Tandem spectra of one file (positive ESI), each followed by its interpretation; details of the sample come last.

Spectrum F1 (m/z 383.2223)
81.070:130 C6H9+, 93.070:131 C7H9+, 107.086:181 C8H11+, 121.101:144 C9H13+, 145.065:126 C10H9O+, 163.076:132 C10H11O2+, 179.071:152 C10H11O3+, 189.055:171 C11H9O3+, 191.071:273 C11H11O3+, 207.065:386 C11H11O4+, 209.081:691 C11H13O4+, 221.081:348 C12H13O4+, 233.081:340 C13H13O4+, 247.097:533 C14H15O4+, 255.102:159 C16H15O3+, 271.097:130 C16H15O4+, 271.169:120 C18H23O2+, 273.113:164 C16H17O4+, 280.110:143 C18H16O3+•, 285.112:137 C17H17O4+ loss of C7H14, 285.148:130 C18H21O3+ loss of C6H10O, 295.133:282 C19H19O3+ loss of C5H12O, 299.128:173 C18H19O4+ loss of C6H12, 313.143:539 C19H21O4+ loss of C5H10, 315.159:195 C19H23O4+ loss of C5H8, 327.159:182 C20H23O4+ loss of C4H8, 365.212:265 C24H29O3+ loss of H2O, 383.222:999 C24H31O4+ (precursor)
Result: Formula only (level 4): ion C24H31O4+; adduct uncertain. Observed at 13.4 min.

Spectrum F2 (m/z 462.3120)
130.065:96 C9H8N+ indolylmethyl (quinolinium), 155.074:48, 171.092:65 C11H11N2+, 195.105:40, 196.113:63 C14H14N+, 198.128:493 C14H16N+, 208.113:46 C15H14N+, 210.128:290 C15H16N+, 211.136:341 C15H17N+•, 212.144:45 C15H18N+, 222.129:54 C16H16N+, 223.136:83, 224.144:58 C16H18N+, 236.144:79 C17H18N+, 250.159:29 C18H20N+, 258.124:25, 264.175:229 C19H22N+, 266.191:440 C19H24N+, 270.124:333 C15H16N3O2+, 278.190:182 C20H24N+, 279.198:171 C20H25N+•, 282.124:93 C16H16N3O2+, 326.187:82 C19H24N3O2+, 334.253:208 C24H32N+, 338.186:939 C20H24N3O2+, 350.187:81 C21H24N3O2+, 394.249:56 C24H32N3O2+ loss of C5H8, 406.250:999 C25H32N3O2+ loss of C4H8
Result: Neutral formula C29H39N3O2 ([M+H]+); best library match echinulin, SMILES C=CC(C)(C)c1[nH]c2c(CC=C(C)C)cc(CC=C(C)C)cc2c1CC1NC(=O)C(C)NC1=O. Observed at 12.7 min.

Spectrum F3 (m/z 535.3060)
79.055:82 C6H7+, 81.070:115 C6H9+, 82.065:60 C5H8N+, 83.086:50 C6H11+, 91.054:67 C7H7+, 93.070:117 C7H9+, 94.065:145 C6H8N+, 95.073:60, 95.086:84 C7H11+, 96.081:48 C6H10N+, 99.081:50 C6H11O+, 105.070:75 C8H9+, 107.086:69 C8H11+, 109.101:60 C8H13+, 119.086:70 C9H11+, 121.101:89 C9H13+, 133.101:51 C10H13+, 135.117:43 C10H15+, 250.253:104 C17H32N+, 262.253:999, 263.256:265, 280.263:97, 309.112:155 C15H12FN7+•, 381.170:147 C17H18FN10+, 399.180:71 C17H20FN10O+, 445.238:116 C25H28FN7+•, 517.295:264 C27H34FN10+ loss of H2O, 535.304:195 C27H36FN10O+ (precursor)
Result: Best formula C27H35FN10O as [M+H]+; not identified further. Observed at 13.4 min.

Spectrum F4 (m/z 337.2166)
81.070:143 C6H9+, 83.086:63 C6H11+, 93.070:154 C7H9+, 95.086:293 C7H11+, 107.086:139 C8H11+, 109.101:454 C8H13+, 119.086:82 C9H11+, 121.101:477 C9H13+, 135.117:69 C10H15+, 147.117:76 C11H15+, 172.052:74, 187.112:118 C13H15O+, 195.081:73 C14H11O+, 201.128:63 C14H17O+, 215.107:839 C14H15O2+, 225.092:65 C15H13O2+, 229.123:297 C15H17O2+, 235.170:166 C15H23O2+, 241.123:111 C16H17O2+ loss of C7H12, 243.139:115 C16H19O2+ loss of C7H10, 263.143:75 C19H19O+ loss of C4H10O, 265.159:65 C19H21O+ loss of C4H8O, 267.138:121 C18H19O2+ loss of C5H10, 276.151:68, 281.153:119 C19H21O2+ loss of C4H8, 295.169:112 C20H23O2+ loss of C3H6, 319.206:219 C23H27O+ loss of H2O, 337.217:999 C23H29O2+ (precursor)
Result: Composition C23H29O2+; not identified further. Observed at 13.1 min.

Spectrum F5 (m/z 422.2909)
71.086:9, 79.055:16, 81.070:28, 83.086:17, 93.070:16, 95.086:28, 97.101:10, 107.086:12, 109.101:13, 112.039:267 C5H6NO2+, 121.101:11, 140.034:723 C6H6NO3+, 150.078:68, 286.107:19, 422.291:999 C24H40NO5+ (precursor)
Result: C24H40NO5+; most likely C24H39NO5 as [M+H]+. No structure assigned. Observed at 12.6 min.

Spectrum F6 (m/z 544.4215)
71.086:272 C5H11+, 85.101:182 C6H13+, 87.044:71 C4H7O2+, 89.060:999, 91.054:80 C7H7+, 93.070:141 C7H9+, 95.049:32, 105.070:45 C8H9+, 107.071:34, 107.086:36, 119.049:36, 119.086:58 C9H11+, 121.065:647 C8H9O+, 133.086:609, 135.081:48 C9H11O+, 147.081:111 C10H11O+, 149.096:39, 163.112:44 C11H15O+, 165.091:402 C10H13O2+, 177.113:187, 209.117:165 C12H17O3+, 271.154:67 C14H23O5+, 289.253:165 C20H33O+, 315.180:50 C16H27O6+, 333.279:272, 359.207:613 C18H31O7+, 447.348:114 C28H47O4+ loss of C2H11NO3, 527.395:161 C30H55O7+ loss of NH3
Result: C30H58NO7+; most likely C30H54O7 as [M+NH4]+. No structure assigned. Class: Benzene and substituted derivatives. Observed at 13.8 min.

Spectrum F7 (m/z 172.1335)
71.050:27, 72.045:38, 81.070:72 C6H9+ loss of C3H9NO2, 83.086:76 C6H11+ loss of C3H7NO2, 85.065:27, 89.071:26, 91.054:44 C7H7+ loss of C2H11NO2, 93.070:28, 95.086:81 C7H11+ loss of C2H7NO2, 109.101:999 C8H13+ loss of CH5NO2, 111.081:43 C7H11O+ loss of C2H7NO, 119.085:69 C9H11+ loss of 2 H2O + NH3, 130.061:108, 137.096:70 C9H13O+ loss of H2O + NH3, 149.941:11, 154.123:11, 155.107:99 C9H15O2+ loss of NH3, 172.133:26 C9H18NO2+ (precursor)
Result: C9H18NO2+; most likely C9H14O2 as [M+NH4]+. No structure assigned. Observed at 13.3 min.

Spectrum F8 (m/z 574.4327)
71.086:248 C5H11+, 81.070:132 C6H9+, 83.086:87 C6H11+, 85.102:301 C6H13+, 87.044:138 C4H7O2+, 89.060:999, 91.054:123 C7H7+, 93.070:177 C7H9+, 95.086:129 C7H11+, 97.101:89 C7H13+, 105.070:79 C8H9+, 107.086:126 C8H11+, 109.101:85 C8H13+, 119.086:101 C9H11+, 121.065:412 C8H9O+, 121.102:95 C9H13+, 133.086:658, 135.117:106 C10H15+, 147.081:117 C10H11O+, 165.091:285 C10H13O2+, 177.113:230, 209.117:153 C12H17O3+, 275.238:220 C19H31O+, 319.263:327, 363.291:91, 403.234:334 C20H35O8+, 447.347:148 C28H47O4+, 557.404:190 C31H57O8+ loss of NH3
Result: C31H60NO8+; most likely C31H56O8 as [M+NH4]+. No structure assigned. Observed at 13.6 min.
Possible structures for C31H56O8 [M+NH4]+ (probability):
  CCCCCCCCCCCc1ccc(OCCOCCOCCOCCOCCOCCOCCO)cc1 (in silico): 15%
  none of these: 85%

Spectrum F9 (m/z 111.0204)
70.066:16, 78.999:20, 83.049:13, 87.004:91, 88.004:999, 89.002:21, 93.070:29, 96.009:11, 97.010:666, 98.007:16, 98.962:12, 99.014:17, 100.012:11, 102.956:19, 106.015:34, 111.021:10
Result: Not annotated. Observed at 13.7 min.

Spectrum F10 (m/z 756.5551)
71.073:14, 86.097:202 C5H12N+, 104.107:14, 125.000:121 C2H6O4P+, 184.074:999 C5H15NO4P+, 630.415:11, 756.565:18
Result: Fragments are those of a phosphatidylcholine. Mass fits PC 34:3, C42H78NO8P, as [M+H]+. Observed at 13.5 min.

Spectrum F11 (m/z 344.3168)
70.066:54, 70.923:10, 71.086:39, 74.060:779 C3H8NO+, 79.055:11, 81.070:71 C6H9+, 83.086:14 C6H11+, 85.102:19 C6H13+, 88.076:129, 92.071:999 C3H10NO2+, 93.070:11 C7H9+, 95.086:84 C7H11+, 97.101:21 C7H13+, 98.020:10, 106.087:275, 109.101:24 C8H13+, 109.990:11, 111.044:11, 123.042:12, 237.804:12, 272.223:11, 283.263:53, 326.306:768 C20H40NO2+ loss of H2O, 327.290:18, 344.317:183 C20H42NO3+ (precursor)
Result: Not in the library, but it fragments like Thr-C17:0 (CCCCCCCCCCCCCCCCC(=O)NC(C(=O)O)C(C)O) offset by -27.9949 = -CO. Ion C20H42NO3+, neutral C20H41NO3. The formula is firmer than the structure. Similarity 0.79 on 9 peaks. Observed at 13.6 min.

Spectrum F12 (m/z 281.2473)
71.086:213 C5H11+, 79.055:263 C6H7+, 81.070:979 C6H9+, 83.086:996 C6H11+, 91.054:221 C7H7+, 93.070:398 C7H9+, 95.086:999 C7H11+, 97.065:226 C6H9O+, 97.101:911 C7H13+, 105.070:288 C8H9+, 107.086:412 C8H11+, 109.101:647 C8H13+, 111.117:352 C8H15+, 119.086:371 C9H11+, 121.101:472 C9H13+, 123.081:196 C8H11O+, 123.117:297 C9H15+, 133.101:421 C10H13+, 135.117:355 C10H15+, 137.096:196 C9H13O+, 147.117:324 C11H15+, 149.133:298 C11H17+, 161.133:235, 163.148:198 C12H19+, 175.148:235, 245.227:473 C18H29+ loss of 2 H2O, 263.237:370 C18H31O+ loss of H2O, 281.248:326 C18H33O2+ (precursor)
Result: Composition C18H33O2+; not identified further. Class: Fatty Acyls. Observed at 12.6 min.

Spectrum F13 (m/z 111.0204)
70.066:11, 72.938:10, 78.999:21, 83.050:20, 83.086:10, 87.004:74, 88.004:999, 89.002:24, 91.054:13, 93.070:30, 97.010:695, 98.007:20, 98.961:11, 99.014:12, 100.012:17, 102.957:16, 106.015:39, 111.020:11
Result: Unknown. Observed at 13.0 min.

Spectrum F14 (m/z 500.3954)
71.086:218 C5H11+, 85.101:224 C6H13+, 87.044:32, 89.060:629, 91.054:67 C7H7+, 93.070:146 C7H9+, 95.049:37, 99.117:31, 105.070:24, 107.070:25, 119.050:28, 119.086:42 C9H11+, 121.065:685 C8H9O+, 133.086:467, 135.081:34, 147.081:62 C10H11O+, 163.112:25, 165.091:399 C10H13O2+, 177.112:85, 209.118:168 C12H17O3+, 227.129:37, 271.155:34, 289.253:90, 315.181:999 C16H27O6+, 333.280:118, 447.348:81 C28H47O4+ loss of 2 H2O + NH3, 448.351:29, 483.369:145 C28H51O6+ loss of NH3
Result: Composition C28H54NO6+; not identified further. Class: Benzene and substituted derivatives. Observed at 13.9 min.

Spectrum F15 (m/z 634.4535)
71.086:334 C5H11+ (piece *CCCCC), 85.101:233 C6H13+ (piece *CCCCCC), 87.044:178 C4H7O2+, 89.060:999 C4H9O2+ (piece *CCOCCO), 91.054:56 C7H7+ benzyl/tropylium, 93.070:63 C7H9+, 107.071:41 C4H11O3+ (piece *OCCOCCO), 119.085:56 C9H11+, 121.065:234 C8H9O+, 131.071:90 C6H11O3+, 133.086:678 C6H13O3+ (piece *CCOCCOCCO), 135.081:57 C9H11O+, 147.081:117 C10H11O+, 149.096:63 C10H13O+, 163.112:38 C11H15O+, 165.091:132 C10H13O2+, 175.097:37 C8H15O4+, 177.113:243 C8H17O4+ (piece *CCOCCOCCOCCO), 191.108:37 C12H15O2+, 209.118:50 C12H17O3+, 221.138:43 C10H21O5+ (piece *CCOCCOCCOCCOCCO), 247.206:221 C17H27O+ (piece *CCOc1ccc(CCCCCCCCC)cc1), 273.223:42 C19H29O+, 291.232:332 C19H31O2+ (piece *CCOCCOc1ccc(CCCCCCCCC)cc1), 335.259:71 C21H35O3+ (piece *CCOCCOCCOc1ccc(CCCCCCCCC)cc1), 447.349:100, 491.285:48 C24H43O10+ (piece *c1ccc(OCCOCCOCCOCCOCCOCCOCCOCCOCCO)cc1), 617.429:87 C33H61O10+ loss of NH3
Result: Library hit: Nonoxynol-9; C33H60O10; [M+NH4]+; CCCCCCCCCc1ccc(OCCOCCOCCOCCOCCOCCOCCOCCOCCO)cc1. Observed at 12.8 min.

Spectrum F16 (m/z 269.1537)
71.050:77 C4H7O+, 81.070:75 C6H9+, 93.070:42 C7H9+, 95.086:67 C7H11+, 107.086:43 C8H11+, 109.101:48 C8H13+, 121.065:51 C8H9O+, 123.081:44 C8H11O+, 143.086:46 C11H11+, 145.102:35 C11H13+, 159.117:32 C12H15+, 171.081:44 C12H11O+ loss of C6H10O, 171.117:65 C13H15+ loss of C5H6O2, 181.102:31 C14H13+ loss of C4H8O2, 183.081:112 C13H11O+ loss of C5H10O, 187.112:62 C13H15O+ loss of C5H6O, 197.097:238 C14H13O+ loss of C4H8O, 198.104:467 C14H14O+•, 199.112:206 C14H15O+ loss of C4H6O, 209.097:144 C15H13O+ loss of C3H8O, 211.076:118 C14H11O2+ loss of C4H10, 212.084:163 C14H12O2+•, 226.099:179 C15H14O2+•, 227.107:613 C15H15O2+ loss of C3H6, 236.120:146 C17H16O+•, 241.159:55 C17H21O+ loss of CO, 251.144:129 C18H19O+ loss of H2O, 269.155:999 C18H21O2+ (precursor)
Result: Composition C18H21O2+; not identified further. Observed at 13.1 min.

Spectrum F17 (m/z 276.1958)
111.117:11, 112.040:5, 124.040:514 C6H6NO2+, 138.055:215 C7H8NO2+, 150.055:18, 152.071:65 C8H10NO2+, 164.071:25 C9H10NO2+, 166.087:95 C9H12NO2+, 178.087:13, 180.102:13, 192.102:81 C11H14NO2+ loss of C6H12, 206.118:22 C12H16NO2+ loss of C5H10, 276.196:999 C17H26NO2+ (precursor)
Result: C17H26NO2+; most likely C17H25NO2 as [M+H]+. No structure assigned. Observed at 13.2 min.
Possible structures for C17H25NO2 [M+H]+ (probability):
  CCC1Oc2cc[nH]c(=O)c2C2C(C)CC(C)CC12C: 20%
  CC1CC(C)C2c3c(ccn(O)c3=O)CC(C)C2(C)C1: 9%
  none of these: 71%

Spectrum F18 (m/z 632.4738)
71.086:249 C5H11+, 85.101:193 C6H13+, 87.044:135 C4H7O2+, 89.060:999, 91.055:69 C7H7+, 93.070:73 C7H9+, 105.071:42, 107.071:51 C4H11O3+, 119.086:52 C9H11+, 121.065:276 C8H9O+, 131.071:51 C6H11O3+, 133.086:691, 135.081:46 C9H11O+, 147.081:111 C10H11O+, 149.097:42 C10H13O+, 163.112:44 C11H15O+, 165.091:187 C10H13O2+, 177.113:225, 191.106:42 C12H15O2+, 209.118:87 C12H17O3+, 289.253:202 C20H33O+, 315.268:42, 333.279:323 C22H37O2+, 377.305:64, 447.260:126, 447.349:100, 615.451:122 C34H63O9+ loss of NH3, 632.475:90 C34H66NO9+ (precursor)
Result: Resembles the [M+NH4]+ spectrum of Nonoxynol-9 (CCCCCCCCCc1ccc(OCCOCCOCCOCCOCCOCCOCCOCCOCCO)cc1, m/z 634.4525); the precursor differs by +CH2 -O. Likely C34H62O9, observed as [M+NH4]+. Treat the relationship as a lead only. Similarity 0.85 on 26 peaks. Observed at 13.8 min.

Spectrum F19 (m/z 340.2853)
71.086:35 C5H11+, 72.045:42 C3H6NO+, 79.055:73 C6H7+, 81.034:36 C5H5O+, 81.070:159 C6H9+, 83.086:70 C6H11+, 84.045:87 C4H6NO+, 91.054:74 C7H7+, 93.070:68 C7H9+, 95.086:170 C7H11+, 97.101:45 C7H13+, 102.055:147 C4H8NO2+, 105.070:50 C8H9+, 107.086:53 C8H11+, 109.101:88 C8H13+, 119.086:71 C9H11+, 121.102:69 C9H13+, 133.102:63 C10H13+, 135.117:46 C10H15+, 144.066:35 C6H10NO3+, 245.227:38 C18H29+ loss of C2H9NO3, 262.253:229 C18H32N+ loss of C2H6O3, 263.238:58 C18H31O+ loss of C2H7NO2, 280.264:186 C18H34NO+ loss of C2H4O2, 298.273:92 C18H36NO2+ loss of C2H2O, 299.313:41, 322.276:124 C20H36NO2+ loss of H2O, 340.285:999 C20H38NO3+ (precursor)
Result: Composition C20H38NO3+; not identified further. Observed at 13.3 min.

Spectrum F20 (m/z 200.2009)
70.066:225 C4H8N+, 71.050:8, 71.086:15 C5H11+, 74.097:9, 81.070:32 C6H9+, 83.086:184 C6H11+, 84.081:289 C5H10N+, 85.101:29 C6H13+, 95.085:27 C7H11+, 97.101:119 C7H13+, 98.096:45 C6H12N+, 102.092:14 C5H12NO+ loss of C7H14, 107.049:7, 111.117:13 C8H15+ loss of C4H11NO, 117.960:13, 138.037:7, 141.158:8, 145.100:7, 154.086:11, 158.826:6, 169.118:10, 182.191:76 C12H24N+ loss of H2O, 200.201:999 C12H26NO+ (precursor)
Result: C12H26NO+; most likely C12H25NO as [M+H]+. No structure assigned. Observed at 13.4 min.

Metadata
Organism listed for the study: Solanum lycopersicum
MS platform: Q Exactive
Preparation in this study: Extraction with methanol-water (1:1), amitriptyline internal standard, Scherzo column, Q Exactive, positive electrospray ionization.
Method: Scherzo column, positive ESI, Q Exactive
Extract: methanol-water (1:1)
Material: soil
Data set: Tomato Endophyte Positive Mode
